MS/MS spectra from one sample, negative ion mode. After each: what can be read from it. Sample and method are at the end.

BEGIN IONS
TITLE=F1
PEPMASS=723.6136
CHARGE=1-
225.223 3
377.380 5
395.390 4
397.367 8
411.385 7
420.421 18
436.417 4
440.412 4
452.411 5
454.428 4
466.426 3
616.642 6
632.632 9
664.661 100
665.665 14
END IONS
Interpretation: No confident match or formula. Elutes at 19.6 min. CE 30.

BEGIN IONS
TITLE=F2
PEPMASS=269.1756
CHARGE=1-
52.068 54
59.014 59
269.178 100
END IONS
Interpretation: The ion is C15H25O4-. This ion alone may not settle the call. Estimated probability 0.96. Elutes at 19.6 min. CE 30.
Annotated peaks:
- 59.014 = C2H3O2-
- 269.178 = C15H25O4- (precursor)

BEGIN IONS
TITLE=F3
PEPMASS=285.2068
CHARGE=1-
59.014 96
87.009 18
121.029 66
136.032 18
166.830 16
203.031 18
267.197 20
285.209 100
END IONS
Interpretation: The ion is C16H29O4-. Estimated probability 1.00. Elutes at 19.6 min. CE 30.
Annotated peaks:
- 59.014 = C2H3O2-
- 87.009 = C3H3O3-
- 121.029 = C7H5O2-
- 267.197 = C16H27O3- loss of H2O
- 285.209 = C16H29O4- (precursor)

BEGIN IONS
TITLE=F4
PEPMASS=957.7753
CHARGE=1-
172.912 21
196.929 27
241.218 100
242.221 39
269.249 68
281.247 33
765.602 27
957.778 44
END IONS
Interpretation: Unassigned. Elutes at 19.6 min. CE 30.

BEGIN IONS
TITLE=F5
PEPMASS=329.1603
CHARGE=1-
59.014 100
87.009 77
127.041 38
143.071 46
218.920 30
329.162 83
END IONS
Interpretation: The ion is C16H25O7-. Estimated probability 0.94. Elutes at 19.7 min. CE 30.
Annotated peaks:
- 59.014 = C2H3O2-
- 87.009 = C3H3O3-
- 127.041 = C6H7O3-
- 143.071 = C7H11O3-
- 329.162 = C16H25O7- (precursor)

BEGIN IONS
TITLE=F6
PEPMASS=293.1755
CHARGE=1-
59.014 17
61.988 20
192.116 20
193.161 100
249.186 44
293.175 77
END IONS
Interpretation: The ion is C17H25O4-. Estimated probability 0.99. Elutes at 19.6 min. CE 30.
Annotated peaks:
- 59.014 = C2H3O2-
- 192.116 = C12H16O2-•
- 193.161 = C13H21O-
- 249.186 = C16H25O2- loss of CO2
- 293.175 = C17H25O4- (precursor)

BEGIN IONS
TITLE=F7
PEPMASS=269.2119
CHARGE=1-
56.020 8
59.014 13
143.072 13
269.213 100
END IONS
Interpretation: The ion is C16H29O3-. Estimated probability 0.92. Elutes at 19.7 min. CE 30.
Annotated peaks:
- 59.014 = C2H3O2-
- 143.072 = C7H11O3-
- 269.213 = C16H29O3- (precursor)

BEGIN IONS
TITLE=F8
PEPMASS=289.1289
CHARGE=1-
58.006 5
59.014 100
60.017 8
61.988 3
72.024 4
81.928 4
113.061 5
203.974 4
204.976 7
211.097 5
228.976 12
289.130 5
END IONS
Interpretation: The ion is C13H21O7-. This ion alone may not settle the call. Estimated probability 0.94. Elutes at 19.6 min. CE 30.
Annotated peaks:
- 59.014 = C2H3O2-
- 113.061 = C6H9O2-
- 211.097 = C11H15O4- loss of C2H6O3
- 289.130 = C13H21O7- (precursor)

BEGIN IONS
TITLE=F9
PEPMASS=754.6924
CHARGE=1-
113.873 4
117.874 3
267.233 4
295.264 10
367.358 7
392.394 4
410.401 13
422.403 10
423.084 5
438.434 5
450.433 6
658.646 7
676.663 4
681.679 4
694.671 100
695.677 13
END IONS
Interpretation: [M+CH3COO]- of Cer 44:0;O3, C44H89NO4. Estimated probability 0.93. Elutes at 19.7 min. CE 30.
Annotated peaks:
- 267.233 = C17H31O2-
- 295.264 = C19H35O2-
- 367.358 = C24H47O2-
- 410.401 = C26H52NO2-
- 694.671 = C44H88NO4- loss of C2H4O2

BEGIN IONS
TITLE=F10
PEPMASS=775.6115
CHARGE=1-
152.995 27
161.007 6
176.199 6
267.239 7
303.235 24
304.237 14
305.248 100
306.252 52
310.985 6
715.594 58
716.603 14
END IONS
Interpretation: No confident match or formula. Elutes at 19.6 min. CE 30.

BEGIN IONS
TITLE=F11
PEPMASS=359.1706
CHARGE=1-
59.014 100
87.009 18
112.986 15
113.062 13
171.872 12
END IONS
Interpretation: The ion is C17H27O8-. Estimated probability 0.91. Elutes at 19.7 min. CE 30.
Annotated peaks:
- 59.014 = C2H3O2-
- 87.009 = C3H3O3-

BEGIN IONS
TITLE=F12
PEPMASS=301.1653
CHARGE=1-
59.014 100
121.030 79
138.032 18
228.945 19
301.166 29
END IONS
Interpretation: The ion is C15H25O6-. Estimated probability 0.91. Elutes at 19.6 min. CE 30.
Annotated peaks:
- 59.014 = C2H3O2-
- 121.030 = C7H5O2-
- 138.032 = C7H6O3-•
- 301.166 = C15H25O6- (precursor)

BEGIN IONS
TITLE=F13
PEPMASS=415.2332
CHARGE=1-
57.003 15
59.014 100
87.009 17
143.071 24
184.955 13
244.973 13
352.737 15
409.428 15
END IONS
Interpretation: The ion is C21H35O8-. Estimated probability 0.98. Elutes at 19.6 min. CE 30.
Annotated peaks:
- 59.014 = C2H3O2-
- 87.009 = C3H3O3-
- 143.071 = C7H11O3-

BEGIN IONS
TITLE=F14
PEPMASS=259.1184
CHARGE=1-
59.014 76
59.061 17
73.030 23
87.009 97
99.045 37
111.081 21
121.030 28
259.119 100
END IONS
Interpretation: The ion is C12H19O6-. Estimated probability 1.00. Elutes at 19.7 min. CE 30.
Annotated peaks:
- 59.014 = C2H3O2-
- 73.030 = C3H5O2-
- 87.009 = C3H3O3-
- 99.045 = C5H7O2-
- 111.081 = C7H11O-
- 121.030 = C7H5O2-
- 259.119 = C12H19O6- (precursor)

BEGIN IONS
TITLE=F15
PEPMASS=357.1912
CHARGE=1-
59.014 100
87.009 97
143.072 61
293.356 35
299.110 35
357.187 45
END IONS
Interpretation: The ion is C18H29O7-. Estimated probability 0.92. Elutes at 19.7 min. CE 30.
Annotated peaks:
- 59.014 = C2H3O2-
- 87.009 = C3H3O3-
- 143.072 = C7H11O3-
- 357.187 = C18H29O7- (precursor)

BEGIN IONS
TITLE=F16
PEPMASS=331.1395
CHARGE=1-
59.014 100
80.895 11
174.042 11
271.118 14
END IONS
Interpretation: The ion is C15H23O8-. Estimated probability 0.93. Elutes at 19.7 min. CE 30.
Annotated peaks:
- 59.014 = C2H3O2-
- 271.118 = C13H19O6- loss of C2H4O2

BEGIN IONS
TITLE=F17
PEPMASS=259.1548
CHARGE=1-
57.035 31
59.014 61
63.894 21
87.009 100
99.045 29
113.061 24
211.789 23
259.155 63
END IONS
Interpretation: The ion is C13H23O5-. Estimated probability 1.00. Elutes at 19.7 min. CE 30.
Annotated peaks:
- 57.035 = C3H5O-
- 59.014 = C2H3O2-
- 87.009 = C3H3O3-
- 99.045 = C5H7O2-
- 113.061 = C6H9O2-
- 259.155 = C13H23O5- (precursor)

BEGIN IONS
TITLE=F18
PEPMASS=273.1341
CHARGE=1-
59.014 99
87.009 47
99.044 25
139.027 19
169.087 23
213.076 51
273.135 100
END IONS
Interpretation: The ion is C13H21O6-. Estimated probability 1.00. Elutes at 19.6 min. CE 30.
Annotated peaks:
- 59.014 = C2H3O2-
- 87.009 = C3H3O3-
- 169.087 = C9H13O3-
- 213.076 = C10H13O5- loss of C3H8O
- 273.135 = C13H21O6- (precursor)

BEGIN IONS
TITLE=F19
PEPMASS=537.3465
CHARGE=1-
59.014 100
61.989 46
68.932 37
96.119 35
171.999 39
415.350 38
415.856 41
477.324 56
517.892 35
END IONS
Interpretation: Unassigned. Elutes at 19.6 min. CE 30.

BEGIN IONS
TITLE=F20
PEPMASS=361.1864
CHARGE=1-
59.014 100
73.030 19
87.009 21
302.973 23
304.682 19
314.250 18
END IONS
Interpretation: The ion is C17H29O8-. Estimated probability 0.99. Elutes at 19.6 min. CE 30.
Annotated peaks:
- 59.014 = C2H3O2-
- 73.030 = C3H5O2-
- 87.009 = C3H3O3-

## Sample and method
Organism or sample type: Caenorhabditis elegans
Instrument: Thermo Orbitrap ID-X Tribrid
Study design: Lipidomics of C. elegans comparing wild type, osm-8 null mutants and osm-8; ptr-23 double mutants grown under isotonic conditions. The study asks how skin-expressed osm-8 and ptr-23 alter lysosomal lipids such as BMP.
This injection: material: whole worms (day 1 adults); time: day 1 adult; genotype: wild type; method: negative mode lipidomics, C18; medium: NGM plates with OP50, 51 mM NaCl
Dataset: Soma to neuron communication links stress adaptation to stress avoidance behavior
